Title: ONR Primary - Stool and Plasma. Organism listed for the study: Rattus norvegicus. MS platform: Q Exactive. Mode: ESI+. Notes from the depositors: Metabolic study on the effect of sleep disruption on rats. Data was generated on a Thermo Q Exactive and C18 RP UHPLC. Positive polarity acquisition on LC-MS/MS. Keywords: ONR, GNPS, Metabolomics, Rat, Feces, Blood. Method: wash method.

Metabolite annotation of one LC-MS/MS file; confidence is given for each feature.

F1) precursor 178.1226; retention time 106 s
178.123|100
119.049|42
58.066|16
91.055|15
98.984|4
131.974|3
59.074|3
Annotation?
The ion is C11H16NO+. Class: Benzene and substituted derivatives.
Chance of each structure for C11H16NO [M]+: (3-formylphenyl)methyl-trimethylazanium, C[N+](C)(C)Cc1cccc(C=O)c1: 0.18; (2-formylphenyl)methyl-trimethylazanium, C[N+](C)(C)Cc1ccccc1C=O: 0.18; trimethyl(phenacyl)azanium, C[N+](C)(C)CC(=O)c1ccccc1: 0.16; (4-formylphenyl)methyl-trimethylazanium, C[N+](C)(C)Cc1ccc(C=O)cc1: 0.04; something else: 0.44
Annotated peaks: 58.066 = C3H8N+ loss of C8H8O; 91.055 = C7H7+ loss of C4H9NO; 119.049 = C8H7O+ loss of C3H9N; 178.123 = C11H16NO+ precursor

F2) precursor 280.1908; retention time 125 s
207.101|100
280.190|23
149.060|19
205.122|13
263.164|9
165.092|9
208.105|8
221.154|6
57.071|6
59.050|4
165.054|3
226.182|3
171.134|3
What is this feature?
The ion is C16H26NO3+.
Annotated peaks: 57.071 = C4H9+; 149.060 = C9H9O2+ loss of C7H17NO; 165.092 = C10H13O2+ loss of C6H13NO; 205.122 = C13H17O2+ loss of C3H9NO; 207.101 = C12H15O3+ loss of C4H11N; 221.154 = C14H21O2+ loss of C2H5NO; 263.164 = C16H23O3+ loss of NH3; 280.190 = C16H26NO3+ precursor

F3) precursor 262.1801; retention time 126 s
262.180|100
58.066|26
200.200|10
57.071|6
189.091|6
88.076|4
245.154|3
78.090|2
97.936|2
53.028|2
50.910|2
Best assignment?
The ion is C16H24NO2+.
Annotated peaks: 57.071 = C4H9+; 58.066 = C3H8N+; 88.076 = C4H10NO+ loss of C12H14O; 189.091 = C12H13O2+ loss of C4H11N; 245.154 = C16H21O2+ loss of NH3; 262.180 = C16H24NO2+ precursor

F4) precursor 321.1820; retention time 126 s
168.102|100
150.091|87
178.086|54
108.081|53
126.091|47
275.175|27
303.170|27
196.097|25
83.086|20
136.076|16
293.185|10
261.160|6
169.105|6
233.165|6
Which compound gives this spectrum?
C17H25N2O4+; most likely C17H24N2O4 as [M+H]+. No structure assigned.
Annotated peaks: 83.086 = C6H11+; 108.081 = C7H10N+; 126.091 = C7H12NO+ loss of C10H13NO3; 136.076 = C8H10NO+ loss of C9H15NO3; 150.091 = C9H12NO+ loss of C8H13NO3; 168.102 = C9H14NO2+ loss of C8H11NO2; 178.086 = C10H12NO2+ loss of C7H13NO2; 196.097 = C10H14NO3+ loss of C7H11NO; 233.165 = C14H21N2O+ loss of C3H4O3; 261.160 = C15H21N2O2+ loss of C2H4O2; 275.175 = C16H23N2O2+ loss of CH2O2; 293.185 = C16H25N2O3+ loss of CO; 303.170 = C17H23N2O3+ loss of H2O

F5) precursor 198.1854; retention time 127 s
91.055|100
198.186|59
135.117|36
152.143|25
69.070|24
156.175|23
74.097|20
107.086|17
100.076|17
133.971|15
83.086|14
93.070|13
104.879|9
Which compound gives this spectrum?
The ion is C12H24NO+.
Annotated peaks: 69.070 = C5H9+ loss of C7H15NO; 74.097 = C4H12N+ loss of C8H12O; 83.086 = C6H11+ loss of C6H13NO; 91.055 = C7H7+ loss of C5H17NO; 93.070 = C7H9+ loss of C5H15NO; 100.076 = C5H10NO+ loss of C7H14; 107.086 = C8H11+ loss of C4H13NO; 135.117 = C10H15+ loss of C2H9NO; 152.143 = C10H18N+ loss of C2H6O; 156.175 = C10H22N+ loss of C2H2O; 198.186 = C12H24NO+ precursor

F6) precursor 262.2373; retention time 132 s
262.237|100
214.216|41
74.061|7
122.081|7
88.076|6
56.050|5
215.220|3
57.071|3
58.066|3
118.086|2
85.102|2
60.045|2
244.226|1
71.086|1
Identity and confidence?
The ion is C14H32NO3+.
Annotated peaks: 56.050 = C3H6N+; 57.071 = C4H9+; 58.066 = C3H8N+; 74.061 = C3H8NO+ loss of C11H24O2; 85.102 = C6H13+ loss of C8H19NO3; 88.076 = C4H10NO+ loss of C10H22O2; 118.086 = C5H12NO2+ loss of C9H20O; 122.081 = C4H12NO3+ loss of C10H20; 214.216 = C13H28NO+ loss of CH4O2; 262.237 = C14H32NO3+ precursor

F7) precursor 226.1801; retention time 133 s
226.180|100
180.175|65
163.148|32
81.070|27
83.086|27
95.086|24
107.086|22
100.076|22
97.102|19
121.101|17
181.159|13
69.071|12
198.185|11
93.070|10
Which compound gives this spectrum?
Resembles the [M+H-H2O]+ spectrum of FA 13:1;O2 (m/z 227.1642); the precursor differs by +HN -O. That gives C13H24NO2+. Most simply O replaced by NH (such as acid to amide), position undetermined. Treat the relationship as a lead only.
Annotated peaks: 69.071 = C5H9+ loss of C8H15NO2; 81.070 = C6H9+ loss of C7H15NO2; 83.086 = C6H11+ loss of C7H13NO2; 93.070 = C7H9+ loss of C6H15NO2; 95.086 = C7H11+ loss of C6H13NO2; 97.102 = C7H13+ loss of C6H11NO2; 100.076 = C5H10NO+ loss of C8H14O; 107.086 = C8H11+ loss of C5H13NO2; 121.101 = C9H13+ loss of C4H11NO2; 163.148 = C12H19+ loss of CH5NO2; 180.175 = C12H22N+ loss of CH2O2; 181.159 = C12H21O+ loss of CH3NO; 226.180 = C13H24NO2+ precursor

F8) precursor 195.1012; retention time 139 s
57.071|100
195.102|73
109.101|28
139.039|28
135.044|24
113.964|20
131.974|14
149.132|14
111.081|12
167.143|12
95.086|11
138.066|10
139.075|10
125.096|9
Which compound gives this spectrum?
C11H15O3+; most likely C11H14O3 as [M+H]+. No structure assigned.
Annotated peaks: 57.071 = C4H9+ loss of C7H6O3; 95.086 = C7H11+ loss of C4H4O3; 109.101 = C8H13+ loss of C3H2O3; 111.081 = C7H11O+ loss of C4H4O2; 125.096 = C8H13O+ loss of C3H2O2; 135.044 = C8H7O2+ loss of C3H8O; 139.039 = C7H7O3+ loss of C4H8; 139.075 = C8H11O2+ loss of C3H4O; 195.102 = C11H15O3+ precursor

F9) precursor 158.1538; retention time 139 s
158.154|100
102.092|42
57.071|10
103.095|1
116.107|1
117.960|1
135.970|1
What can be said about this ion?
C9H20NO+; most likely C9H19NO as [M+H]+. No structure assigned.
Annotated peaks: 57.071 = C4H9+ loss of C5H11NO; 102.092 = C5H12NO+ loss of C4H8; 158.154 = C9H20NO+ precursor

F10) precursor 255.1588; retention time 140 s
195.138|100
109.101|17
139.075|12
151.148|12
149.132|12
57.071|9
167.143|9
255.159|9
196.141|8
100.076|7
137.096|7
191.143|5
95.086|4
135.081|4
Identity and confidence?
The ion is C14H23O4+.
Annotated peaks: 57.071 = C4H9+ loss of C10H14O4; 95.086 = C7H11+ loss of C7H12O4; 109.101 = C8H13+ loss of C6H10O4; 135.081 = C9H11O+ loss of C5H12O3; 137.096 = C9H13O+ loss of C5H10O3; 139.075 = C8H11O2+ loss of C6H12O2; 149.132 = C11H17+ loss of C3H6O4; 151.148 = C11H19+ loss of C3H4O4; 167.143 = C11H19O+ loss of C3H4O3; 191.143 = C13H19O+ loss of CH2O2 + H2O; 195.138 = C12H19O2+ loss of C2H4O2; 255.159 = C14H23O4+ precursor

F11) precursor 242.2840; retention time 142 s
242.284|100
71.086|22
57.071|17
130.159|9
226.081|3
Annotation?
The ion is C16H36N+. Class: Organonitrogen compounds.
Annotated peaks: 57.071 = C4H9+ loss of C12H27N; 71.086 = C5H11+ loss of C11H25N; 130.159 = C8H20N+ loss of C8H16; 242.284 = C16H36N+ precursor

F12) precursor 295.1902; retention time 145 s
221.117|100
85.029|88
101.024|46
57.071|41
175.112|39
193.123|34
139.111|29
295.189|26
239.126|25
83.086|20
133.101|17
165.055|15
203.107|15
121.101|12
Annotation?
C17H27O4+; most likely C17H26O4 as [M+H]+. No structure assigned.
Annotated peaks: 57.071 = C4H9+; 83.086 = C6H11+; 85.029 = C4H5O2+; 101.024 = C4H5O3+ loss of C13H22O; 121.101 = C9H13+ loss of C8H14O4; 133.101 = C10H13+ loss of C7H14O4; 139.111 = C9H15O+ loss of C8H12O3; 165.055 = C9H9O3+ loss of C8H18O; 175.112 = C12H15O+ loss of C5H12O3; 193.123 = C12H17O2+ loss of C5H10O2; 221.117 = C13H17O3+ loss of C4H10O; 295.189 = C17H27O4+ precursor
